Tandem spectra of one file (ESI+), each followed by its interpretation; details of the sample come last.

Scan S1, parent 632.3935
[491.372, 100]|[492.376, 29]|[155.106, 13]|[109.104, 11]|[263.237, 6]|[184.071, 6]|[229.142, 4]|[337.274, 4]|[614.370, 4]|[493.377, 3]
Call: Unknown. Elutes at 7.8 min.

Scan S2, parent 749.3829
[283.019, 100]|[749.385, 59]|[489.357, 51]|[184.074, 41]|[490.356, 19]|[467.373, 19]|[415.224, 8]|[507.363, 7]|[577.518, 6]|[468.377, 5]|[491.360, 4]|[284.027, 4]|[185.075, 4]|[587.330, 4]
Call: Unknown. Elutes at 7.9 min.

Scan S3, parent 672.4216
[489.355, 100] (C28H50NaO5+)|[613.346, 67]|[490.358, 33]|[672.420, 33] (precursor)|[146.982, 18] (C2H5NaO4P+)|[614.349, 17]|[184.074, 14]|[109.102, 6] (C8H13+)|[155.105, 6] (C7H16NaO2+)|[467.369, 5]|[491.365, 4]
Call: Lipid PC 25:1;O (C33H64NO9P, [M+Na]+); chains and positions are not fixed. (p = 0.98). Elutes at 8.1 min.

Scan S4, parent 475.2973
[307.110, 100] (C16H20O4P+)|[363.172, 90] (C20H28O4P+)|[251.048, 88] (C12H12O4P+)|[364.179, 24] (C20H29O4P+•)|[252.054, 20] (C12H13O4P+•)|[308.113, 18]|[419.232, 6]|[184.075, 6]|[473.343, 5]
Call: C28H44O4P+; most likely C28H43O4P as [M+H]+. No structure assigned. (p = 0.90). Elutes at 8.5 min.
Chance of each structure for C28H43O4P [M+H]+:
- bis(2,4-ditert-butylphenyl) hydrogen phosphate, CC(C)(C)c1ccc(OP(=O)(O)Oc2ccc(C(C)(C)C)cc2C(C)(C)C)c(C(C)(C)C)c1 (30%)
- bis(2,6-ditert-butylphenyl) hydrogen phosphate, CC(C)(C)c1cccc(C(C)(C)C)c1OP(=O)(O)Oc1c(C(C)(C)C)cccc1C(C)(C)C (7%)
- CC(C)(C)CC(C)(C)c1ccc(OP(=O)(O)Oc2ccc(C(C)(C)CC(C)(C)C)cc2)cc1 (4%)
- bis(3,5-ditert-butylphenyl) hydrogen phosphate, CC(C)(C)c1cc(OP(=O)(O)Oc2cc(C(C)(C)C)cc(C(C)(C)C)c2)cc(C(C)(C)C)c1 (3%)
- not listed (56%)

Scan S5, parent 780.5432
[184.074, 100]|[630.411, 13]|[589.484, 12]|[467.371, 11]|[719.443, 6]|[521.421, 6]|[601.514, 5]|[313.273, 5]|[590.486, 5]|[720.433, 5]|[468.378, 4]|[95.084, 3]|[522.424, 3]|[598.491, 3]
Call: Unassigned. Elutes at 8.6 min.

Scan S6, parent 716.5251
[575.503, 100] (C37H67O4+)|[576.506, 44]|[577.513, 12]|[184.073, 9] (C5H15NO4P+)|[95.086, 7] (C7H11+)|[337.271, 6]|[109.102, 6] (C8H13+)|[534.492, 5]|[123.119, 5]|[301.217, 5] (C20H29O2+)|[245.227, 4]|[151.150, 4]|[263.239, 3]|[111.119, 3]
Call: The ion is C39H75NO8P+. (p = 1.00). Elutes at 9.0 min.

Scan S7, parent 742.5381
[601.519, 100] (C39H69O4+)|[602.522, 45]|[603.524, 12]|[605.477, 9]|[184.073, 8] (C5H15NO4P+)|[598.491, 7]|[265.253, 6] (C18H33O+)|[381.297, 6]|[263.237, 6] (C18H31O+)|[95.086, 4] (C7H11+)|[293.213, 4]|[308.295, 4]|[81.071, 4]|[109.101, 3]
Call: The ion is C41H77NO8P+. (p = 1.00). Elutes at 9.2 min.

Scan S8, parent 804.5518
[621.486, 100]|[184.074, 99]|[804.552, 96] (precursor)|[146.982, 91] (C2H5NaO4P+)|[745.479, 73] (C41H71NaO8P+ (loss of C3H9N))|[622.487, 46]|[746.480, 31]|[599.505, 29] (C39H67O4+)|[600.505, 12]|[86.097, 11] (C5H12N+)|[623.493, 9]|[747.486, 9]|[185.077, 6]|[465.237, 5]
Call: The ion is C44H80NNaO8P+. Likely class: Glycerophospholipids. (p = 0.98). Elutes at 9.5 min.

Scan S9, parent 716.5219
[575.505, 100] (C37H67O4+)|[576.507, 44]|[573.489, 20] (C37H65O4+)|[577.509, 9]|[574.489, 7]|[263.237, 6] (C18H31O+)|[239.238, 6]|[306.279, 5] (C20H36NO+)|[95.086, 4] (C7H11+)|[123.118, 4]|[597.414, 3]|[313.277, 3]
Call: PE 34:2, C39H74NO8P, [M+H]+; phosphatidylethanolamine by its class-specific fragments. Elutes at 9.6 min.

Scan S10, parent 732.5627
[552.499, 100] (C34H66NO4+)|[570.510, 43] (C34H68NO5+)|[280.264, 41] (C18H34NO+)|[553.503, 40]|[262.253, 32] (C18H32N+)|[298.275, 23] (C18H36NO2+)|[534.489, 22] (C34H64NO3+)|[571.512, 17]|[595.473, 14]|[272.259, 10] (C16H34NO2+)|[263.241, 10]|[281.268, 10]|[535.491, 9]|[245.226, 7] (C18H29+)
Call: C40H78NO10+; most likely C40H77NO10 as [M+H]+. No structure assigned. Likely class: Sphingolipids. (p = 0.99). Elutes at 9.7 min.

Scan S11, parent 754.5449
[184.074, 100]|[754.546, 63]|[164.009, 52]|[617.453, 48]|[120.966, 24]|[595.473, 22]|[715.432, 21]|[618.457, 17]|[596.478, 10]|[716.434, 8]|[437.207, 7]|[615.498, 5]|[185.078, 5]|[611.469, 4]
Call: Not annotated. Elutes at 9.7 min.

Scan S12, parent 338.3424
[338.343, 100] (precursor)|[149.132, 93] (C11H17+)|[135.117, 91] (C10H15+)|[97.102, 85] (C7H13+)|[95.086, 81] (C7H11+)|[121.101, 80] (C9H13+)|[83.086, 64] (C6H11+)|[303.305, 61] (C22H39+ (loss of H2O + NH3))|[100.075, 59] (C5H10NO+)|[111.081, 52] (C7H11O+)|[163.148, 51] (C12H19+)|[128.107, 49] (C7H14NO+)|[107.086, 47] (C8H11+)|[321.315, 46] (C22H41O+ (loss of NH3))
Call: The ion is C22H44NO+. (p = 1.00). Elutes at 9.8 min.

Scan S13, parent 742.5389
[601.520, 100] (C39H69O4+)|[602.523, 46]|[184.074, 19] (C5H15NO4P+)|[603.525, 11]|[265.253, 6] (C18H33O+)|[263.237, 6] (C18H31O+)|[95.086, 5] (C7H11+)|[739.552, 4]|[121.102, 4]|[135.117, 3]|[337.276, 3]|[109.102, 3]|[123.117, 3]
Call: The ion is C41H77NO8P+. Likely class: Glycerophospholipids. (p = 1.00). Elutes at 9.9 min.

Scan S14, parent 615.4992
[615.498, 100] (precursor)|[337.274, 40] (C21H37O3+)|[335.259, 29] (C21H35O3+)|[597.488, 23] (C39H65O4+ (loss of H2O))|[261.221, 21] (C18H29O+)|[95.086, 15] (C7H11+)|[109.101, 15] (C8H13+)|[121.101, 14] (C9H13+)|[135.118, 13] (C10H15+)|[149.133, 11] (C11H17+)|[598.491, 11]|[147.117, 10] (C11H15+)|[133.101, 9] (C10H13+)|[541.461, 9] (C36H61O3+ (loss of C3H6O2))
Call: Ion formula probably C39H67O5+. Elutes at 9.9 min.

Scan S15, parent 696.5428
[262.254, 100] (C18H32N+)|[263.256, 25]|[516.480, 21] (C34H62NO2+)|[518.492, 10]|[250.255, 9]|[599.509, 8]|[280.265, 7]|[517.479, 7] (C38H61+)|[534.489, 6] (C34H64NO3+)|[245.226, 5] (C18H29+)|[272.260, 5] (C16H34NO2+)|[696.541, 5] (precursor)|[184.073, 4]|[504.481, 4]
Call: C40H74NO8+; most likely C40H73NO8 as [M+H]+. No structure assigned. (p = 0.97). Elutes at 10.0 min.

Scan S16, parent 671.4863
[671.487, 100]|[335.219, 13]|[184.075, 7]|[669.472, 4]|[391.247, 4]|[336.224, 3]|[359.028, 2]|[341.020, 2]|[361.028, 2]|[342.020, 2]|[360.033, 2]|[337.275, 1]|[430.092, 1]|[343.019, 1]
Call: Unassigned. Elutes at 10.1 min.

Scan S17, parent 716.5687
[536.504, 100] (C34H66NO3+)|[537.509, 36]|[554.514, 24] (C34H68NO4+)|[282.280, 22] (C18H36NO+)|[272.258, 11] (C16H34NO2+)|[555.519, 10]|[264.270, 10]|[518.492, 7]|[538.510, 7]|[283.284, 5]|[575.501, 4]|[121.102, 4]|[519.498, 4]|[247.243, 4]
Call: C40H78NO9+; most likely C40H77NO9 as [M+H]+. No structure assigned. (p = 0.99). Elutes at 10.1 min.

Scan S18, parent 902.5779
[599.505, 100] (C39H67O4+)|[600.509, 43]|[305.979, 11]|[601.515, 11]|[188.093, 6] (C8H14NO4+)|[304.081, 6] (C15H14NO6+)|[818.528, 6]|[220.037, 5] (C7H11NO5P+)|[902.572, 4] (precursor)|[263.238, 4]|[819.531, 4]|[286.072, 4]|[268.058, 3]
Call: C47H85NO13P+; most likely C47H84NO13P as [M+H]+. No structure assigned. (p = 0.96). Elutes at 10.2 min.
Chance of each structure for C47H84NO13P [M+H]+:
- CCCCCC=CCC=CCCCCCCCC(=O)OCC(COP(=O)(O)OCCNCC1(O)OCC(O)C(O)C1O)OC(=O)CCCCCCCC=CCC=CCCCCC (in silico) (22%)
- not listed (78%)

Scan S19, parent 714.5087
[573.489, 100] (C37H65O4+)|[577.521, 55] (C37H69O4+)|[574.491, 41]|[575.496, 14]|[578.524, 13]|[109.101, 5] (C8H13+)|[263.240, 4]|[121.103, 4]|[95.087, 4]|[306.279, 4]|[97.102, 3]|[123.117, 3]|[237.225, 3]|[337.273, 3]
Call: Level 3: PE 34:3 | C39H72NO8P | [M+H]+. Elutes at 10.6 min.

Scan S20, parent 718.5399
[577.520, 100] (C37H69O4+)|[578.524, 47]|[574.492, 13]|[579.523, 7]|[313.274, 6] (C19H37O3+)|[575.505, 5] (C37H67O4+)|[265.255, 5]|[239.237, 5] (C16H31O+)|[308.294, 4] (C20H38NO+)|[135.116, 4]|[95.086, 4]|[109.103, 4]|[83.086, 3]|[123.118, 3]
Call: Lipid: PE 34:1 (C39H76NO8P, [M+H]+). Elutes at 10.6 min.

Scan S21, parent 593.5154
[313.274, 100] (C19H37O3+)|[337.275, 71] (C21H37O3+)|[575.504, 22] (C37H67O4+ (loss of H2O))|[314.279, 21]|[338.278, 16]|[263.238, 14] (C18H31O+)|[95.086, 12] (C7H11+)|[576.509, 11]|[109.102, 10] (C8H13+)|[239.237, 8] (C16H31O+)|[245.227, 8] (C18H29+)|[123.117, 6] (C9H15+)|[81.070, 5] (C6H9+)|[257.249, 5] (C16H33O2+)
Call: C37H69O5+; most likely C37H68O5 as [M+H]+. No structure assigned. (p = 1.00). Elutes at 10.6 min.

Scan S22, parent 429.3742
[165.092, 100] (C10H13O2+)|[191.107, 21] (C12H15O2+)|[166.096, 19]|[177.091, 18] (C11H13O2+)|[205.124, 17] (C13H17O2+)|[149.097, 16] (C10H13O+)|[163.112, 16] (C11H15O+)|[429.376, 14] (precursor)|[219.139, 7]|[201.127, 6] (C14H17O+)|[175.112, 5] (C12H15O+)|[137.097, 5] (C9H13O+)|[135.080, 4]|[189.130, 3]
Call: The ion is C29H49O2+. (p = 0.99). Elutes at 10.6 min.
Chance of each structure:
- Cc1c(C)c2c(c(C)c1O)C=CC(C)(CCCC(C)CCCC(C)CCCC(C)C)O2 as [M+H]+ (12%)
- Tocopherylquinone, CC1=C(C)C(=O)C(CCC(C)(O)CCCC(C)CCCC(C)CCCC(C)C)=C(C)C1=O as [M+H-H2O]+ (9%)
- Cc1c(C)c2c(c(C)c1O)CCC(C)(CCCC(C)CCCC(C)CCCC(C)(C)O)O2 as [M+H-H2O]+ (4%)
- 13-hydroxy-alpha-tocopherol, Cc1c(C)c2c(c(C)c1O)CCC(C)(CCCC(C)CCCC(C)CCCC(C)CO)O2 as [M+H-H2O]+ (3%)
- not listed (72%)

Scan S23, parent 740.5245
[599.505, 100] (C39H67O4+)|[600.508, 46]|[601.512, 12]|[263.238, 8] (C18H31O+)|[337.275, 6] (C21H37O3+)|[306.282, 5]|[603.535, 5] (C39H71O4+)|[123.117, 4]|[184.074, 4]
Call: PE 36:4, C41H74NO8P, [M+H]+; phosphatidylethanolamine by its class-specific fragments. Elutes at 10.7 min.

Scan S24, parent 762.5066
[164.009, 100] (C2H8NNaO4P+)|[621.487, 72] (C39H66NaO4+)|[762.506, 65] (precursor)|[599.506, 41] (C39H67O4+)|[719.464, 36] (C39H69NaO8P+ (loss of C2H5N))|[120.966, 33]|[622.491, 30]|[600.513, 18]|[720.468, 18]|[184.074, 14]|[623.499, 11]|[439.224, 11]|[721.474, 5]|[639.496, 4]
Call: The ion is C41H74NNaO8P+. Likely class: Glycerophospholipids. (p = 0.95). Elutes at 10.7 min.

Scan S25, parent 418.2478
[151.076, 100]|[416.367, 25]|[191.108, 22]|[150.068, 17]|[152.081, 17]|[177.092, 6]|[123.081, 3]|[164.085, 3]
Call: Not annotated. Elutes at 10.9 min.

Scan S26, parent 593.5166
[313.275, 100] (C19H37O3+)|[337.275, 80] (C21H37O3+)|[575.506, 25] (C37H67O4+ (loss of H2O))|[314.278, 23]|[338.279, 17]|[263.239, 15]|[95.087, 11] (C7H11+)|[576.508, 9]|[239.238, 8] (C16H31O+)|[109.101, 8] (C8H13+)|[245.226, 7] (C18H29+)|[147.117, 6] (C11H15+)|[123.118, 6] (C9H15+)|[257.251, 5]
Call: C37H69O5+; most likely C37H68O5 as [M+H]+. No structure assigned. (p = 1.00). Elutes at 11.2 min.

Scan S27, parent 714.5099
[573.490, 100] (C37H65O4+)|[574.493, 39]|[575.499, 11]|[577.521, 10] (C37H69O4+)|[304.265, 5]|[239.238, 4]|[109.102, 3]|[121.102, 3]|[135.118, 3]
Call: PE 34:3, C39H72NO8P, [M+H]+; phosphatidylethanolamine by its class-specific fragments. Elutes at 11.2 min.

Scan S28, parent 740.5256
[599.506, 100] (C39H67O4+)|[600.509, 45]|[603.540, 13]|[601.514, 9]|[306.281, 6] (C20H36NO+)|[263.239, 6]|[95.086, 5] (C7H11+)|[337.275, 5] (C21H37O3+)|[109.102, 5] (C8H13+)|[135.117, 4]|[121.101, 4]|[123.117, 3]|[604.540, 3]|[265.255, 3]
Call: [M+H]+ of PE 36:4, C41H74NO8P (rule-based lipid annotation). Elutes at 11.3 min.

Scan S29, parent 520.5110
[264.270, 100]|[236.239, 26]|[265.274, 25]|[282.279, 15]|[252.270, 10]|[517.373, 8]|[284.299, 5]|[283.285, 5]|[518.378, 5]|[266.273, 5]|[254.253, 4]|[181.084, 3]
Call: ceramide; Cer 18:1;O2/16:0; C34H67NO3; [M+H-H2O]+. Elutes at 11.4 min.

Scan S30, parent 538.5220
[264.270, 100] (C18H34N+)|[236.238, 28] (C16H30N+)|[265.273, 22]|[282.281, 20] (C18H36NO+)|[252.270, 12] (C17H34N+)|[237.244, 4]|[256.265, 4]|[254.250, 4]|[283.283, 3]
Call: Lipid: Cer 18:1;O2/16:0 (C34H67NO3, [M+H]+). Double-bond positions are not determined. Elutes at 11.4 min.

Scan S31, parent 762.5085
[164.009, 100] (C2H8NNaO4P+)|[184.074, 68]|[762.508, 58] (precursor)|[621.489, 55]|[120.967, 53]|[719.460, 44]|[622.488, 34]|[599.506, 33] (C39H67O4+)|[600.514, 17]|[185.075, 15]|[625.523, 14]|[457.237, 13] (C23H38O7P+)|[720.464, 10]|[760.605, 10]
Call: The ion is C41H74NNaO8P+. Likely class: Glycerophospholipids. (p = 0.95). Elutes at 11.4 min.

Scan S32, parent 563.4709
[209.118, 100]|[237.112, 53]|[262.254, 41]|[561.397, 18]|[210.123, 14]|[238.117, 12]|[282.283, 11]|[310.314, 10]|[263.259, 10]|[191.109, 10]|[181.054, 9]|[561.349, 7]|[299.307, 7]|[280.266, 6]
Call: Unassigned. Elutes at 11.6 min.

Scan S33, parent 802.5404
[802.539, 100] (precursor)|[146.983, 90] (C2H5NaO4P+)|[619.474, 84] (C41H63O4+)|[743.467, 66]|[620.479, 32]|[597.494, 25]|[744.474, 25]|[639.501, 14] (C41H67O5+)|[184.077, 14] (C12H10NO+)|[598.497, 12]|[521.311, 10]|[745.469, 9]|[621.476, 8]|[523.319, 8]
Call: Lipid PC 36:5 (C44H78NO8P, [M+Na]+); chains and positions are not fixed. (p = 0.96). Elutes at 11.7 min.

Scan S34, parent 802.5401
[146.983, 100] (C2H5NaO4P+)|[619.472, 87]|[802.539, 68] (precursor)|[620.476, 38]|[743.467, 38]|[744.477, 22]|[597.491, 18] (C39H65O4+)|[86.098, 13]|[621.484, 9]|[745.478, 8]|[598.497, 8]|[623.518, 6]|[601.522, 5] (C39H69O4+)|[599.506, 5] (C39H67O4+)
Call: Lipid PC 36:5 (C44H78NO8P, [M+Na]+); chains and positions are not fixed. (p = 0.97). Elutes at 12.3 min.

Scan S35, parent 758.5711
[184.074, 100] (C5H15NO4P+)|[164.008, 12]|[758.578, 7] (precursor)|[621.480, 6]|[457.235, 6]|[584.122, 4]|[599.504, 4]|[185.077, 3]
Call: [M+H]+ of PC 34:2, C42H80NO8P (rule-based lipid annotation). Elutes at 12.4 min.

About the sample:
Source given for the study: food metagenome
Instrument: maXis
Preparation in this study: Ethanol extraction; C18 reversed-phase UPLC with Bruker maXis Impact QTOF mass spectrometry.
Sample metadata: material: food; extract: ethanol; method: C18 RP-UPLC, Bruker maXis Impact QTOF
Dataset: ONR - Human Diet - QTOF
